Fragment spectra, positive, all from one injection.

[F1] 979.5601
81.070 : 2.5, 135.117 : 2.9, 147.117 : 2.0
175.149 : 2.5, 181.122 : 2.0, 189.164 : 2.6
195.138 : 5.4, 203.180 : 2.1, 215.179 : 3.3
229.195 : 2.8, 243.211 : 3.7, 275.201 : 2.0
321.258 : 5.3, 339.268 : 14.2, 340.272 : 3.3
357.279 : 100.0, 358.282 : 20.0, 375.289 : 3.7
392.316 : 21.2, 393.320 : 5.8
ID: Not annotated. Observed at 258 s.

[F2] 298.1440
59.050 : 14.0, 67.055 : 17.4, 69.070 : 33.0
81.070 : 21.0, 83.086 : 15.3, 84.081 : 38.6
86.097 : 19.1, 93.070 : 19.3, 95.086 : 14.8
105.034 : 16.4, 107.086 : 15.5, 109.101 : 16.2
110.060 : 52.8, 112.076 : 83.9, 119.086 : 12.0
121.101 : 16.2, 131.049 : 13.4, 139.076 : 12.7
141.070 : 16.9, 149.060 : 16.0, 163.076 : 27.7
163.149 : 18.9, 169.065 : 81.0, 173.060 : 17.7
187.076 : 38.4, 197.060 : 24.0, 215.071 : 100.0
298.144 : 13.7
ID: C18H20NO3+; most likely C18H19NO3 as [M+H]+. No structure assigned. Observed at 254 s.
Structure candidates for C18H19NO3 [M+H]+, most likely first: O=C(C=CC=CC=Cc1ccc(O)c(O)c1)N1C=CCCC1 (in silico), p=19%; something else, p=81%
Annotated peaks: 59.050: C3H7O+; 67.055: C5H7+; 69.070: C5H9+; 81.070: C6H9+; 83.086: C6H11+; 84.081: C5H10N+; 86.097: C5H12N+; 93.070: C7H9+; 95.086: C7H11+; 105.034: C7H5O+; 107.086: C8H11+; 109.101: C8H13+; 110.060: C6H8NO+; 112.076: C6H10NO+; 119.086: C9H11+; 121.101: C9H13+; 131.049: C9H7O+; 139.076: C8H11O2+; 141.070: C11H9+; 149.060: C9H9O2+; 163.076: C10H11O2+; 169.065: C12H9O+; 173.060: C11H9O2+; 187.076: C12H11O2+; 197.060: C13H9O2+; 215.071: C13H11O3+; 298.144: C18H20NO3+ precursor

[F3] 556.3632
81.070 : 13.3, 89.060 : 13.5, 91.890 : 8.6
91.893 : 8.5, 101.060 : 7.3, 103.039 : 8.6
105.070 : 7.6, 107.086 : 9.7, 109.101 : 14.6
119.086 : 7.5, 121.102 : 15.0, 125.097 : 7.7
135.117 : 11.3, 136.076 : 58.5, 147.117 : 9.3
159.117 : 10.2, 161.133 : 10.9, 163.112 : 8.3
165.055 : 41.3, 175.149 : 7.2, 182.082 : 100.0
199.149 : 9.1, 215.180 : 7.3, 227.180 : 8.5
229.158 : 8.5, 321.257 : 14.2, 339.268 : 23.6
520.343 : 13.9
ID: Tyr-DCA, CC(CCC(=O)NC(Cc1ccc(O)cc1)C(=O)O)C1CCC2C3CCC4CC(O)CCC4(C)C3CC(O)C12C or a close isomer (C33H49NO6, [M+H]+). Observed at 279 s.
Structure candidates for C33H49NO6 [M+H]+, most likely first: Tyr-DCA, CC(CCC(=O)NC(Cc1ccc(O)cc1)C(=O)O)C1CCC2C3CCC4CC(O)CCC4(C)C3CC(O)C12C, p=42%; Tyr-CDCA, CC(CCC(=O)NC(Cc1ccc(O)cc1)C(=O)O)C1CCC2C3C(O)CC4CC(O)CCC4(C)C3CCC12C, p=8%; something else, p=50%
Annotated peaks: 81.070: C6H9+; 101.060: C5H9O2+; 103.039: C4H7O3+; 105.070: C8H9+; 107.086: C8H11+; 109.101: C8H13+; 119.086: C9H11+; 121.102: C9H13+; 125.097: C8H13O+; 135.117: C10H15+; 136.076: C8H10NO+; 147.117: C11H15+; 159.117: C12H15+; 161.133: C12H17+; 163.112: C11H15O+; 165.055: C9H9O3+; 175.149: C13H19+; 182.082: C9H12NO3+; 199.149: C15H19+; 215.180: C16H23+; 227.180: C17H23+; 229.158: C16H21O+; 339.268: C24H35O+; 520.343: C33H46NO4+

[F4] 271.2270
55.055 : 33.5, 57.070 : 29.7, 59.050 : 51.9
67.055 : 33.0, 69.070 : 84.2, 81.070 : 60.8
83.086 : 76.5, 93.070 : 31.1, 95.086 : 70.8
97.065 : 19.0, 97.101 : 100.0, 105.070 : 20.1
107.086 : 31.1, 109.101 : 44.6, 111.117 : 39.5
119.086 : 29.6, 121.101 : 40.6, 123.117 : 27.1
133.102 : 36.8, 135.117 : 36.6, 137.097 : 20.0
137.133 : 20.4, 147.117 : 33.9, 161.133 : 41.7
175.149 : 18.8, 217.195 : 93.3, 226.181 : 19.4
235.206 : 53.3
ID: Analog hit: 16-hydroxypalmitic acid | O=C(O)CCCCCCCCCCCCCCCO | [M+H]+ | delta -2.0157 | -H2. (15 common, 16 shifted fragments) That gives C16H30O3 ([M+H]+). Probably two fewer hydrogens (one more ring or double bond); the site is not known. The formula is firmer than the structure. Observed at 246 s.
Annotated peaks: 55.055: C4H7+; 57.070: C4H9+; 67.055: C5H7+; 69.070: C5H9+; 81.070: C6H9+; 83.086: C6H11+; 93.070: C7H9+; 95.086: C7H11+; 97.065: C6H9O+; 97.101: C7H13+; 105.070: C8H9+; 107.086: C8H11+; 109.101: C8H13+; 111.117: C8H15+; 119.086: C9H11+; 121.101: C9H13+; 123.117: C9H15+; 133.102: C10H13+; 135.117: C10H15+; 137.097: C9H13O+; 137.133: C10H17+; 147.117: C11H15+; 175.149: C13H19+; 217.195: C16H25+; 235.206: C16H27O+

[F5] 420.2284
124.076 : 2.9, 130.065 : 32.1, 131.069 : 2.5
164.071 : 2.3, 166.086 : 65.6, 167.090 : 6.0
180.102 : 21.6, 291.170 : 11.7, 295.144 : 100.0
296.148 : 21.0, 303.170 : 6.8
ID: Tentative composition C25H30N3O3+. Observed at 252 s.
Annotated peaks: 130.065: C9H8N+; 166.086: C9H12NO2+; 180.102: C10H14NO2+; 291.170: C16H23N2O3+; 295.144: C18H19N2O2+; 303.170: C17H23N2O3+

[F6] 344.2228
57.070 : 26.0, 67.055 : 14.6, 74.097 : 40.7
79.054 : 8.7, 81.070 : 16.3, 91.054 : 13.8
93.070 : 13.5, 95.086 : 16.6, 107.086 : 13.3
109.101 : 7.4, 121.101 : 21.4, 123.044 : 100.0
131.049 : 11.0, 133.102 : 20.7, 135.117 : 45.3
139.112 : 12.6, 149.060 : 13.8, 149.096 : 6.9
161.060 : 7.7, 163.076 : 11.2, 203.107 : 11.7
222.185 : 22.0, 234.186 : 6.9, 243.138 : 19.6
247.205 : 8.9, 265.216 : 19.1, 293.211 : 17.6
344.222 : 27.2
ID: C21H30NO3+; most likely C21H29NO3 as [M+H]+. No structure assigned. Observed at 284 s.
Structure candidates for C21H29NO3 [M+H]+, most likely first: CC(C)CNC(=O)C=CC=CCCCCC=Cc1ccc(O)c(O)c1 (in silico), p=14%; something else, p=86%
Annotated peaks: 57.070: C4H9+; 67.055: C5H7+; 74.097: C4H12N+; 79.054: C6H7+; 81.070: C6H9+; 91.054: C7H7+; 93.070: C7H9+; 95.086: C7H11+; 107.086: C8H11+; 109.101: C8H13+; 121.101: C9H13+; 123.044: C7H7O2+; 131.049: C9H7O+; 133.102: C10H13+; 135.117: C10H15+; 139.112: C9H15O+; 149.060: C9H9O2+; 149.096: C10H13O+; 161.060: C10H9O2+; 163.076: C10H11O2+; 203.107: C13H15O2+; 222.185: C14H24NO+; 234.186: C15H24NO+; 243.138: C16H19O2+; 247.205: C17H27O+; 344.222: C21H30NO3+ precursor

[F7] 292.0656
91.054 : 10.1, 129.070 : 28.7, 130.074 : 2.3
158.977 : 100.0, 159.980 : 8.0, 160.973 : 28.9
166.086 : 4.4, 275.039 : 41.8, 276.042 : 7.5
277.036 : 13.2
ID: Ion formula C16H16Cl2N+; adduct and structure open. Observed at 237 s.
Annotated peaks: 91.054: C7H7+; 129.070: C10H9+; 158.977: C7H5Cl2+; 275.039: C16H13Cl2+

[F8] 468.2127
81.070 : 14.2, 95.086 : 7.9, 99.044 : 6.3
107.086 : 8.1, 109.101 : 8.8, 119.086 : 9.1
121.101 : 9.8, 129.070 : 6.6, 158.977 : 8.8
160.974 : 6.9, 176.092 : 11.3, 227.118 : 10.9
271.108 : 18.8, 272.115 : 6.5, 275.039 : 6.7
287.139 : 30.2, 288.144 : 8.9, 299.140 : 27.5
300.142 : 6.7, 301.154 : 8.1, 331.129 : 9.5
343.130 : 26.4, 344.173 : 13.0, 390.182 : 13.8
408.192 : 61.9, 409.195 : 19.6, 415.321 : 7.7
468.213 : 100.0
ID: C25H30N3O6+; most likely C25H29N3O6 as [M+H]+. No structure assigned. Likely class: Tetrapyrroles and derivatives. Observed at 234 s.
Annotated peaks: 81.070: C6H9+; 95.086: C7H11+; 99.044: C5H7O2+; 107.086: C8H11+; 109.101: C8H13+; 119.086: C9H11+; 121.101: C9H13+; 129.070: C10H9+; 176.092: C7H14NO4+; 227.118: C14H15N2O+; 271.108: C15H15N2O3+; 287.139: C16H19N2O3+; 299.140: C17H19N2O3+; 301.154: C17H21N2O3+; 331.129: C17H19N2O5+; 343.130: C18H19N2O5+; 344.173: C19H24N2O4+•; 390.182: C23H24N3O3+; 408.192: C23H26N3O4+; 468.213: C25H30N3O6+ precursor

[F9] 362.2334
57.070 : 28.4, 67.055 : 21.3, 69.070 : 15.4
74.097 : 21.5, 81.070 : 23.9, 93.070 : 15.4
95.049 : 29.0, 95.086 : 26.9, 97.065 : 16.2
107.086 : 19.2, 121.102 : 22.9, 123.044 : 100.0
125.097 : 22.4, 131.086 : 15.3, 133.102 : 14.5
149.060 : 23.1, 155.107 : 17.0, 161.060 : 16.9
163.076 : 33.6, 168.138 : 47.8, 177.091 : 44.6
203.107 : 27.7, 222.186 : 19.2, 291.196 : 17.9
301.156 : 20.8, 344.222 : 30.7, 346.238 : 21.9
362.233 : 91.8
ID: C21H32NO4+; most likely C21H31NO4 as [M+H]+. No structure assigned. Observed at 237 s.
Annotated peaks: 57.070: C4H9+; 67.055: C5H7+; 69.070: C5H9+; 74.097: C4H12N+; 81.070: C6H9+; 93.070: C7H9+; 95.049: C6H7O+; 95.086: C7H11+; 97.065: C6H9O+; 107.086: C8H11+; 121.102: C9H13+; 123.044: C7H7O2+; 125.097: C8H13O+; 131.086: C10H11+; 133.102: C10H13+; 149.060: C9H9O2+; 155.107: C9H15O2+; 161.060: C10H9O2+; 163.076: C10H11O2+; 168.138: C10H18NO+; 177.091: C11H13O2+; 203.107: C13H15O2+; 222.186: C14H24NO+; 291.196: C18H27O3+; 344.222: C21H30NO3+; 362.233: C21H32NO4+ precursor

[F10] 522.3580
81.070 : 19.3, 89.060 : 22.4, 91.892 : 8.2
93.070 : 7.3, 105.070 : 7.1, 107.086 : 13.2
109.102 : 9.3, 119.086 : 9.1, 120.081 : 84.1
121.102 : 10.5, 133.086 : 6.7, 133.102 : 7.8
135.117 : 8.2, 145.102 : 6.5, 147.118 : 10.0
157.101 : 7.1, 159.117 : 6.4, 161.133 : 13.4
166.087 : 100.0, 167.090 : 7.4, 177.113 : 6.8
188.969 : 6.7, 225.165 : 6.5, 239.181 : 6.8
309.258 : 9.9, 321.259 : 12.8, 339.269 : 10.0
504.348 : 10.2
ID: Ion formula C33H48NO4+; adduct and structure open. Observed at 277 s.
Annotated peaks: 81.070: C6H9+; 93.070: C7H9+; 105.070: C8H9+; 107.086: C8H11+; 109.102: C8H13+; 119.086: C9H11+; 120.081: C8H10N+; 121.102: C9H13+; 133.102: C10H13+; 135.117: C10H15+; 145.102: C11H13+; 147.118: C11H15+; 157.101: C12H13+; 159.117: C12H15+; 161.133: C12H17+; 166.087: C9H12NO2+; 225.165: C17H21+; 239.181: C18H23+; 309.258: C23H33+; 321.259: C24H33+; 339.269: C24H35O+; 504.348: C33H46NO3+

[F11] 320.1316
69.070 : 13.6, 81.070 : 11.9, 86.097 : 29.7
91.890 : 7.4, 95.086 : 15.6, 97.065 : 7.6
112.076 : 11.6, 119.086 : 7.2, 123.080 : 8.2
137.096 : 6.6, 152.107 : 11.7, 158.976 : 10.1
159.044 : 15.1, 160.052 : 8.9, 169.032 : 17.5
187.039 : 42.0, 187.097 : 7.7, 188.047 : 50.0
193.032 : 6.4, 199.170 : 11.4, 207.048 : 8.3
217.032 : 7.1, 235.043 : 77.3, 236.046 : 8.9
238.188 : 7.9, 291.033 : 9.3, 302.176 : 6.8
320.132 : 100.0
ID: C17H22NO3S+; most likely C17H21NO3S as [M+H]+. No structure assigned. Observed at 244 s.
Annotated peaks: 69.070: C5H9+; 81.070: C6H9+; 86.097: C5H12N+; 95.086: C7H11+; 97.065: C6H9O+; 112.076: C6H10NO+; 119.086: C9H11+; 123.080: C8H11O+; 137.096: C9H13O+; 152.107: C9H14NO+; 159.044: C10H7O2+; 160.052: C10H8O2+•; 169.032: C8H9O2S+; 187.039: C11H7O3+; 188.047: C11H8O3+•; 193.032: C10H9O2S+; 207.048: C11H11O2S+; 217.032: C12H9O2S+; 235.043: C12H11O3S+; 320.132: C17H22NO3S+ precursor

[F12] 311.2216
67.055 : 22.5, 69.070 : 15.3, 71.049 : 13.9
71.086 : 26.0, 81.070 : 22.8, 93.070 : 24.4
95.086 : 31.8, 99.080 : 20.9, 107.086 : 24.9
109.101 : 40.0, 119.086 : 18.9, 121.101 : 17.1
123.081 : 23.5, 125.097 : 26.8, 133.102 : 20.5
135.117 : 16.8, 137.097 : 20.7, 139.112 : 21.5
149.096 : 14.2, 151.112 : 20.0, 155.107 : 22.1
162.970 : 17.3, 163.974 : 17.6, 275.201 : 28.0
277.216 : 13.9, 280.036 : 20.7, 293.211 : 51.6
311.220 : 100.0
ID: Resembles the [M+H-H2O]+ spectrum of 8-hydroxy-8-(3-octyloxiran-2-yl)octanoic acid (CCCCCCCCC1OC1C(O)CCCCCCC(=O)O, m/z 297.2424); the precursor differs by +O -H2. (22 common, 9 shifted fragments) Ion formula C18H31O4+. The link is tentative. Observed at 246 s.
Annotated peaks: 67.055: C5H7+; 69.070: C5H9+; 71.049: C4H7O+; 71.086: C5H11+; 81.070: C6H9+; 93.070: C7H9+; 95.086: C7H11+; 99.080: C6H11O+; 107.086: C8H11+; 109.101: C8H13+; 119.086: C9H11+; 121.101: C9H13+; 123.081: C8H11O+; 125.097: C8H13O+; 135.117: C10H15+; 137.097: C9H13O+; 149.096: C10H13O+; 151.112: C10H15O+; 155.107: C9H15O2+; 275.201: C18H27O2+; 293.211: C18H29O3+; 311.220: C18H31O4+ precursor

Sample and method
Sample origin: Homo sapiens
Instrument: Q Exactive
Study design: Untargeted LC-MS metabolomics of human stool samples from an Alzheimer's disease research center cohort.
Material: stool
Study: U19 Stanford ADRC Samples
Tags: metabolomics, stool samples
